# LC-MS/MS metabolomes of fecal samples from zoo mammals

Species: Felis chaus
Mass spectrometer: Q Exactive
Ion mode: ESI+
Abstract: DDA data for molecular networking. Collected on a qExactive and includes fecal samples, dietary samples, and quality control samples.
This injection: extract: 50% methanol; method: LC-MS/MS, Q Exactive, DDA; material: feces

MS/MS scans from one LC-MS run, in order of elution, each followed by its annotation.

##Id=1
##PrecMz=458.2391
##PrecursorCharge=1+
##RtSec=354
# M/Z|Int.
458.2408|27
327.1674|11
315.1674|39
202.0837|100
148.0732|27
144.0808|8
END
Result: No confident match or formula.

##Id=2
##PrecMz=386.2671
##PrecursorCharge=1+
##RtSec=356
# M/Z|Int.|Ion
386.2691|32|C24H36NO3+ precursor
368.2596|40|
367.2623|17|
350.2480|18|C24H32NO+ loss of 2 H2O
340.2635|36|C23H34NO+ loss of CH2O2
322.2524|100|C23H32N+ loss of CH2O2 + H2O
252.1747|12|C18H22N+ loss of C6H14O3
199.1484|19|C15H19+ loss of C9H17NO3
159.1168|20|C12H15+
147.1167|19|C11H15+
145.1008|31|C11H13+
107.0854|12|C8H11+
95.0855|12|C7H11+
81.0698|15|C6H9+
END
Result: The ion is C24H36NO3+.

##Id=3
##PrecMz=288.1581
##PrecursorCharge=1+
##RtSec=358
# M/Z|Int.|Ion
288.1591|100|C17H22NO3+ precursor
203.0708|2|C12H11O3+ loss of C5H11N
175.0757|1|C11H11O2+ loss of C6H11NO
161.0598|3|C10H9O2+ loss of C7H13NO
153.1149|2|
138.0910|3|C8H12NO+ loss of C9H10O2
135.0440|31|C8H7O2+ methylenedioxybenzyl or methoxybenzoyl
112.0756|3|C6H10NO+ loss of C11H12O2
98.0963|2|C6H12N+ loss of C11H10O3
86.0964|15|C5H12N+
END
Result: Putatively Piperanine (C17H21NO3, [M+H]+): C1Oc2ccc(CCC=CC(=O)N3CCCCC3)cc2O1. Class: Benzodioxoles.

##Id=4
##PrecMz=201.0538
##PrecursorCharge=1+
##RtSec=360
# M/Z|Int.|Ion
201.0544|100|C12H9O3+ precursor
173.0596|7|C11H9O2+ loss of CO
171.0439|18|C11H7O2+ loss of CH2O
159.0443|4|C10H7O2+ loss of C2H2O
158.9613|1|
146.9612|1|
145.0650|1|C10H9O+ loss of C2O2
143.0491|20|C10H7O+ loss of C2H2O2
135.9455|2|
128.9507|6|
117.9594|4|
117.0698|1|C9H9+ loss of C3O3
115.0542|17|C9H7+ loss of C3H2O3
88.9687|2|
END
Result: The ion is C12H9O3+. Class: Benzodioxoles.

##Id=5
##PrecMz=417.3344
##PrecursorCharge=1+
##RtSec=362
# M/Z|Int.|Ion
399.3252|89|C27H43O2+ loss of H2O
381.3146|100|C27H41O+ loss of 2 H2O
255.2104|60|C19H27+ loss of C8H18O3
215.1793|73|C16H23+
201.1636|52|C15H21+
161.1323|63|C12H17+
149.1324|76|C11H17+
147.1168|66|C11H15+
135.1166|82|C10H15+
121.1011|55|C9H13+
109.1011|77|C8H13+
107.0854|48|C8H11+
95.0854|73|C7H11+
81.0698|61|
END
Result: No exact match. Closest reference: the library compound, CC(CCC(O)C(C)C(=O)O)C1CCC2C3C(O)CC4CC(O)CCC4(C)C3CCC12C ([M+H-H2O]+ 433.3312), shifted by -15.9949 (-O). (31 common, 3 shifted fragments) Ion formula C27H45O3+. The formula is firmer than the structure.

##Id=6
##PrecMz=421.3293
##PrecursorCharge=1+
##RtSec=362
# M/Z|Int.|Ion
385.3097|64|C26H41O2+ loss of 2 H2O
367.2990|100|C26H39O+ loss of 3 H2O
349.2884|48|C26H37+ loss of H8O4
255.2101|19|
253.1950|17|
241.1948|25|
215.1792|45|C16H23+
213.1638|18|C16H21+
147.1165|17|C11H15+
113.0960|25|C7H13O+
109.1013|18|C8H13+
107.0854|15|C8H11+
95.0854|38|C7H11+
81.0699|15|C6H9+
END
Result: The ion is C26H45O4+. Class: Steroids and steroid derivatives.

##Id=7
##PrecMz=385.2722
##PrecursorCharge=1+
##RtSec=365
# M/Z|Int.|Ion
385.2729|55|C25H37O3+ precursor
367.2625|100|C25H35O2+ loss of H2O
277.1797|33|C17H25O3+ loss of C8H12
171.1169|53|C13H15+
147.1169|39|C11H15+
145.1013|28|C11H13+
137.0962|44|C9H13O+
135.1166|32|C10H15+
133.1013|52|C10H13+
119.0855|82|C9H11+
111.0805|78|C7H11O+
109.1011|66|C8H13+
97.0648|28|C6H9O+
95.0856|54|C7H11+
END
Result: The ion is C25H37O3+.

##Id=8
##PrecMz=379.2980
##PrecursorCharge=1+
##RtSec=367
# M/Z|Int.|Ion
379.2991|68|C27H39O+ precursor
361.2884|100|C27H37+ loss of H2O
269.1895|16|C19H25O+ loss of C8H14
267.1740|92|C19H23O+ loss of C8H16
253.1590|22|C18H21O+ loss of C9H18
251.1792|22|C19H23+ loss of C8H16O
250.1713|63|C19H22+•
249.1636|71|C19H21+ loss of C8H18O
235.1476|17|C18H19+ loss of C9H20O
227.1429|23|C16H19O+ loss of C11H20
225.1637|20|C17H21+ loss of C10H18O
223.1479|17|C17H19+ loss of C10H20O
209.1323|73|C16H17+ loss of C11H22O
81.0698|17|C6H9+
END
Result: The ion is C27H39O+. Class: Steroids and steroid derivatives.

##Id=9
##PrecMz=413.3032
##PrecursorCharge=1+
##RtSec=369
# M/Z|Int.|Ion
395.2941|100|C27H39O2+ loss of H2O
377.2833|17|C27H37O+ loss of 2 H2O
271.2053|17|
255.2104|14|C19H27+ loss of C8H14O3
253.1950|17|C19H25+ loss of C8H16O3
227.1794|14|C17H23+ loss of C10H18O3
213.1636|20|C16H21+
199.1481|18|C15H19+
159.1168|18|C12H15+
145.1010|15|C11H13+
109.1011|19|C8H13+
107.0855|14|C8H11+
95.0855|26|C7H11+
81.0700|16|
END
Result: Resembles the [M+H-2H2O]+ spectrum of Latimerol (CC(CCCC(CO)CO)C1CCC2C3C(O)CC4CC(O)CCC4(C)C3CC(O)C12C, m/z 417.3363); the precursor differs by -H4. 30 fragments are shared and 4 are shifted. That gives C27H41O3+. Treat the relationship as a lead only.

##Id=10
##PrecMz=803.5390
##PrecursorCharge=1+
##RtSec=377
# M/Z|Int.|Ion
415.2716|6|
414.2685|29|
413.2651|100|C24H38NaO4+
412.2535|26|
411.2501|20|C24H36NaO4+
END
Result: The ion is C48H76NaO8+. Class: Steroids and steroid derivatives.

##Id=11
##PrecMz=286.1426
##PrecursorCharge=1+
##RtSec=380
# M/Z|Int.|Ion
286.1435|54|C17H20NO3+ precursor
201.0544|100|C12H9O3+ loss of C5H11N
135.0440|17|C8H7O2+ loss of C9H13NO
112.0758|7|C6H10NO+ loss of C11H10O2
END
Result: Neutral formula C17H19NO3 ([M+H]+); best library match Piperine, SMILES C1CCCCN1C(=O)C=CC=Cc1ccc2c(c1)OCO2. Class: Alkaloids and derivatives.

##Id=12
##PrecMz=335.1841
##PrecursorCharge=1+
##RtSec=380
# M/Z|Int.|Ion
299.1642|13|C19H23O3+ loss of 2 H2O
281.1530|7|C19H21O2+ loss of 3 H2O
271.1692|11|C18H23O2+ loss of CH2O2 + H2O
261.1483|61|C16H21O3+ loss of C3H6O2
243.1377|90|C16H19O2+ loss of C3H8O3
225.1274|9|C16H17O+ loss of C3H10O4
215.1430|13|C15H19O+ loss of C4H8O4
205.0856|12|C12H13O3+ loss of C7H14O2
203.1063|21|C13H15O2+ loss of C6H12O3
197.1323|11|C15H17+ loss of C4H10O5
177.0910|15|C11H13O2+ loss of C8H14O3
165.0910|100|C10H13O2+ loss of C9H14O3
107.0855|7|C8H11+
95.0855|10|C7H11+
END
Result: The ion is C19H27O5+. Class: Benzopyrans.

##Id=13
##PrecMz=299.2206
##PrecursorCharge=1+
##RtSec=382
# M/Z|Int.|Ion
263.2003|35|C17H27O2+ loss of 2 H2O
245.1898|40|C17H25O+ loss of 3 H2O
227.1792|18|C17H23+ loss of H8O4
155.1066|34|C9H15O2+ loss of C8H16O2
153.1273|15|C10H17O+ loss of C7H14O3
151.1118|12|C10H15O+ loss of C7H16O3
137.0960|43|C9H13O+ loss of C8H18O3
135.1167|100|C10H15+ loss of C7H16O4
121.1011|12|C9H13+ loss of C8H18O4
111.0804|23|C7H11O+ loss of C10H20O3
109.1012|35|C8H13+ loss of C9H18O4
95.0854|26|C7H11+
81.0699|12|C6H9+
69.0700|18|C5H9+
END
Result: The ion is C17H31O4+.

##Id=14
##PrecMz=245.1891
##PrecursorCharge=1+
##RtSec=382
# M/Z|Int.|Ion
245.1900|100|C17H25O+ precursor
227.1793|56|C17H23+ loss of H2O
187.1483|17|C14H19+ loss of C3H6O
185.1327|21|C14H17+ loss of C3H8O
171.1169|19|C13H15+ loss of C4H10O
159.1165|11|C12H15+ loss of C5H10O
151.1116|15|C10H15O+ loss of C7H10
145.1016|10|C11H13+ loss of C6H12O
137.0961|79|C9H13O+ loss of C8H12
135.1168|16|C10H15+ loss of C7H10O
133.1011|19|C10H13+ loss of C7H12O
121.1012|12|C9H13+ loss of C8H12O
109.1013|16|C8H13+ loss of C9H12O
95.0855|24|C7H11+ loss of C10H14O
END
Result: The ion is C17H25O+. Possibly an in-source product of 13.

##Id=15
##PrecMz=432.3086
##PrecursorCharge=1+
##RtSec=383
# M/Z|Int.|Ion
391.2835|25|C24H39O4+ loss of C2H3N
373.2733|20|C24H37O3+ loss of C2H5NO
355.2628|100|C24H35O2+ loss of C2H7NO2
337.2518|27|C24H33O+ loss of C2H9NO3
319.2417|12|C24H31+ loss of C2H11NO4
315.2313|9|C21H31O2+ loss of C5H11NO2
213.1637|10|C16H21+
161.1323|11|C12H17+
159.1169|17|C12H15+
147.1168|10|C11H15+
119.0855|12|C9H11+
107.0854|9|C8H11+
99.0804|9|C6H11O+
81.0698|9|C6H9+
END
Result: Tentative composition C26H42NO4+.

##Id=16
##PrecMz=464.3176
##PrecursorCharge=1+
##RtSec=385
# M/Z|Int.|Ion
464.3192|41|C27H46NO3S+ precursor
428.2983|8|C27H42NOS+ loss of 2 H2O
416.3154|8|C26H42NO3+ loss of CH4S
355.2624|32|C24H35O2+ loss of C3H11NOS
337.2520|26|C24H33O+ loss of C3H13NO2S
319.2410|10|C24H31+ loss of C3H15NO3S
309.2572|100|C23H33+ loss of C4H13NO3S
241.1949|6|C18H25+
215.1792|8|C16H23+
213.1633|6|C16H21+
149.1325|13|C11H17+
145.1011|31|C11H13+
92.0528|39|C3H10NS+
75.0263|82|C3H7S+
END
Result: C27H46NO3S+; most likely C27H45NO3S as [M+H]+. No structure assigned. Class: Steroids and steroid derivatives.
Ranked candidates for C27H45NO3S [M+H]+: CSCCNC(=O)CCC(C)C1CCC2C3CCC4CC(O)CCC4(C)C3CC(=O)C12C (in silico), p=0.12; something else, p=0.88

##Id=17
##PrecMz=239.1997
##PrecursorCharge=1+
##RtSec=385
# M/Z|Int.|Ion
217.0495|31|
203.1794|23|C15H23+ loss of 2 H2O
137.0961|31|C9H13O+ loss of C6H14O
123.1169|21|C9H15+ loss of C6H12O2
113.0596|42|C6H9O2+ loss of C9H18
111.1168|29|C8H15+ loss of C7H12O2
109.1011|55|C8H13+ loss of C7H14O2
97.1011|31|C7H13+ loss of C8H14O2
95.0856|31|C7H11+ loss of C8H16O2
84.9596|16|
83.0855|23|C6H11+ loss of C9H16O2
81.0699|17|C6H9+ loss of C9H18O2
69.0700|100|C5H9+ loss of C10H18O2
55.0546|23|C4H7+ loss of C11H20O2
END
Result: The ion is C15H27O2+.

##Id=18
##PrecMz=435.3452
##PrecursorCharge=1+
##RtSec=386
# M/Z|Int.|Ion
435.3416|18|C27H47O4+ precursor
399.3253|21|C27H43O2+ loss of 2 H2O
381.3146|100|C27H41O+ loss of 3 H2O
363.3045|32|C27H39+ loss of H8O4
295.2411|18|
241.1948|16|
215.1793|49|C16H23+
213.1634|16|C16H21+
201.1637|15|C15H21+
127.1116|33|C8H15O+
123.1170|12|C9H15+
121.1012|13|C9H13+
109.1011|23|C8H13+
95.0854|14|C7H11+
END
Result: The ion is C27H47O4+. Class: Steroids and steroid derivatives.

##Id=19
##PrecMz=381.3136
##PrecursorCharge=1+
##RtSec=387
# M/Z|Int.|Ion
381.3141|100|C27H41O+ precursor
363.3041|24|C27H39+ loss of H2O
295.2417|20|C22H31+ loss of C5H10O
253.1943|12|C19H25+ loss of C8H16O
241.1949|10|C18H25+ loss of C9H16O
227.1790|12|C17H23+ loss of C10H18O
213.1633|14|C16H21+ loss of C11H20O
199.1477|12|C15H19+ loss of C12H22O
159.1169|12|C12H15+
147.1167|10|C11H15+
145.1014|11|C11H13+
127.1116|28|C8H15O+
109.1012|20|C8H13+
95.0854|11|C7H11+
END
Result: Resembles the [M+H-H2O]+ spectrum of 24-oxocholesterol (LMST01010133) (CC(C)C(=O)CCC(C)C1CCC2C3CC=C4CC(O)CCC4(C)C3CCC12C, m/z 383.3308); the precursor differs by -H2. (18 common, 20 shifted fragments) That gives C27H41O+. The link is tentative. Co-elutes with 18, which gives this ion as a fragment: possibly formed in the source.

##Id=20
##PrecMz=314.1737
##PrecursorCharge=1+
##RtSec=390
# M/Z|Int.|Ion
314.1745|67|C19H24NO3+ precursor
229.0868|7|
228.0739|8|
201.0909|22|C13H13O2+ loss of C6H11NO
187.0754|15|C12H11O2+ loss of C7H13NO
161.0596|100|C10H9O2+ loss of C9H15NO
153.1144|7|
138.0913|9|C8H12NO+ loss of C11H12O2
135.0438|14|C8H7O2+ loss of C11H17NO
131.0491|93|C9H7O+ loss of C10H17NO2
112.0756|75|C6H10NO+
86.0964|57|C5H12N+
84.0806|10|C5H10N+
69.0699|13|C5H9+
END
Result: The ion is C19H24NO3+. Class: Benzodioxoles.
